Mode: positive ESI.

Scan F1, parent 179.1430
strong (>30%): 67.0546 [C5H7+] 79.0545 [C6H7+] 81.0701 [C6H9+ loss of C6H10O] 91.0543 [C7H7+ loss of C5H12O] 93.0700 [C7H9+ loss of C5H10O] 95.0856 [C7H11+ loss of C5H8O] 97.0649 [C6H9O+ loss of C6H10] 119.0856 [C9H11+ loss of C3H8O] 179.1431 [precursor]
medium (5-30%): 55.0548 [C4H7+] 69.0703 [C5H9+] 81.0337 83.0493 [C5H7O+ loss of C7H12] 83.0858 [C6H11+ loss of C6H8O] 95.0492 [C6H7O+ loss of C6H12] 105.0700 [C8H9+ loss of C4H10O] 107.0856 [C8H11+ loss of C4H8O] 109.1014 [C8H13+ loss of C4H6O] 111.0805 [C7H11O+ loss of C5H8] 113.0962 133.1012 [C10H13+ loss of C2H6O] 161.1326 [C12H17+ loss of H2O]
-> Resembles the [M+H-H2O]+ spectrum of FA 18:2 (m/z 263.2369); the precursor differs by -C6H12. Ion formula C12H19O+. The link is tentative. RT = 439 s

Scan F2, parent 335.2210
strong (>30%): 83.0492 [C5H7O+] 101.0598 [C5H9O2+] 111.0442 [C6H7O2+] 119.0856 [C9H11+] 121.0650 [C8H9O+] 129.0546 [C6H9O3+] 335.2199 [precursor]
medium (5-30%): 55.0547 [C4H7+] 79.0545 [C6H7+] 81.0337 81.0701 [C6H9+] 93.0700 [C7H9+] 105.0700 [C8H9+] 117.0698 [C9H9+] 147.0656 [C6H11O4+] 147.0809 [C10H11O+] 181.0860 [C10H13O3+] 189.1648 191.1429 233.1535 299.2016 [C20H27O2+ loss of 2 H2O] 317.2127
-> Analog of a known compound (CCC=CCC(O)C=CC1C(O)CC2OC(=CCCCC(=O)O)CC21); mass difference -15.9949, -O. That gives C20H30O4 ([M+H]+). The link is tentative. RT = 229 s

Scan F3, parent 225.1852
strong (>30%): 69.0703 [C5H9+] 81.0337 [C5H5O+] 81.0702 [C6H9+] 83.0858 [C6H11+] 93.0701 [C7H9+] 95.0857 [C7H11+] 97.1015 [C7H13+] 109.1014 [C8H13+] 119.0857 [C9H11+] 133.1017 175.1486 [C13H19+ loss of CH6O2] 193.1590 [C13H21O+ loss of CH4O] 220.9061
medium (5-30%): 55.0547 [C4H7+] 67.0546 [C5H7+] 83.0494 [C5H7O+] 91.0544 [C7H7+] 105.0701 [C8H9+] 111.0809 [C7H11O+] 147.1171 [C11H15+ loss of C3H10O2] 192.9115 193.1225
-> Ion formula C14H25O2+; adduct and structure open. RT = 385 s

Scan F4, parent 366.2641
strong (>30%): 71.0859 [C5H11+] 99.0803 [C6H11O+] 151.1120 [C10H15O+] 292.2274 [C18H30NO2+ loss of C3H6O2] 306.2430 [C19H32NO2+ loss of C2H4O2] 307.2263 [C19H31O3+ loss of C2H5NO] 324.2547 [C19H34NO3+ loss of C2H2O] 366.2660 [precursor]
medium (5-30%): 81.0702 [C6H9+] 109.1015 [C8H13+] 125.0962 [C8H13O+] 133.1012 [C10H13+] 150.1279 [C10H16N+] 177.1277 [C12H17O+] 191.1052 194.1545 [C12H20NO+] 226.1810 [C13H24NO2+] 235.1313 264.2320 [C17H30NO+] 274.2178 [C18H28NO+ loss of C3H8O3] 275.2007 [C18H27O2+ loss of C3H9NO2] 293.2107 [C18H29O3+ loss of C3H7NO]
-> Ion formula C21H36NO4+; adduct and structure open. RT = 410 s

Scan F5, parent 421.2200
strong (>30%): 297.1307 [C13H22NaO6+] 421.2194 [precursor]
medium (5-30%): 335.1832 [C17H28NaO5+ loss of C4H6O2]
weak (<5%): 90.0096 149.1856 172.9569 188.7917 245.2230 251.0314 298.1335 336.1848 382.2841
-> Ion formula C21H34NaO7+; adduct and structure open. RT = 268 s

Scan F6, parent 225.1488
strong (>30%): 81.0338 [C5H5O+] 81.0702 [C6H9+] 83.0857 [C6H11+] 95.0493 [C6H7O+] 95.0858 [C7H11+] 147.1168 [C11H15+ loss of C2H6O3] 175.1482 193.1225 [C12H17O2+ loss of CH4O] 220.9062
medium (5-30%): 55.0547 [C4H7+] 67.0547 [C5H7+] 79.0545 [C6H7+] 83.0494 [C5H7O+] 91.0544 [C7H7+] 93.0701 [C7H9+] 105.0702 [C8H9+] 109.1013 [C8H13+] 133.1013 [C10H13+ loss of C3H8O3] 157.1014 [C12H13+ loss of CH8O3] 175.1119 [C12H15O+ loss of CH6O2] 192.9116 193.1591
-> Likely formula C13H20O3 ([M+H]+, ion C13H21O3+). RT = 395 s.
Chance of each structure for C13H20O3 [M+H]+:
  methyl 8-(furan-2-yl)octanoate, COC(=O)CCCCCCCc1ccco1: 46%
  1-(furan-2-yl)-6-methoxy-6-methylheptan-3-one, COC(C)(C)CCC(=O)CCc1ccco1: 4%
  other: 50%

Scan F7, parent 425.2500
strong (>30%): 96.0183 97.0262 [C3H6NaO2+] 169.0480 [C6H10NaO4+] 269.1369 [C12H22NaO5+] 281.1363 [C13H22NaO5+] 295.1502 337.1617 [C16H26NaO6+ loss of C5H12O] 425.2503 [precursor]
medium (5-30%): 69.0702 [C5H9+] 79.0154 [C3H4NaO+] 105.8702 113.0210 [C3H6NaO3+] 153.0532 [C6H10NaO3+] 156.0398 188.0296 211.0946 [C9H16NaO4+] 239.0899 [C10H16NaO5+] 299.1473 [C13H24NaO6+] 313.1642 [C16H25O6+] 391.2477
-> Likely formula C21H38O7 ([M+Na]+, ion C21H38NaO7+). RT = 317 s

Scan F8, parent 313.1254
strong (>30%): 84.0809 [C5H10N+] 295.1155 [C11H15N6O4+ loss of H2O] 313.1244 [precursor]
medium (5-30%): 55.0548 [C4H7+] 68.0282 70.0654 [C4H8N+] 72.0811 [C4H10N+] 77.8918 86.0964 [C5H12N+] 92.8657 101.8891 129.1027 [C6H13N2O+] 216.0739 255.0102
-> Formula C11H16N6O5 ([M+H]+), rings plus double bonds: 7. No structure assigned. RT = 130 s

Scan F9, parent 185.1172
strong (>30%): 55.0548 [C4H7+] 83.0857 [C6H11+] 97.1013 [C7H13+ loss of C3H4O3] 107.0856 [C8H11+ loss of C2H6O3] 125.0962 [C8H13O+ loss of C2H4O2]
medium (5-30%): 67.0546 [C5H7+] 69.0339 [C4H5O+] 69.0702 [C5H9+] 79.0545 [C6H7+] 81.0701 [C6H9+] 93.0700 [C7H9+ loss of C3H8O3] 135.0807 [C9H11O+ loss of CH6O2] 143.0858
weak (<5%): 55.0183 [C3H3O+] 83.0494 117.0699 129.0700
-> Ion formula C10H17O3+; adduct and structure open. RT = 444 s

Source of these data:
Species: Mus musculus
MS platform: Q Exactive
Study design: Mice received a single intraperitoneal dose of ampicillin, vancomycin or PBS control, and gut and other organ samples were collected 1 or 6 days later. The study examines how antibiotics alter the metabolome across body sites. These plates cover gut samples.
Material: colon
Method: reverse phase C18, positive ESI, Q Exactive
Extract: methanol-water (1:1)
Data set: ABX 3D Mouse Plates 1-16
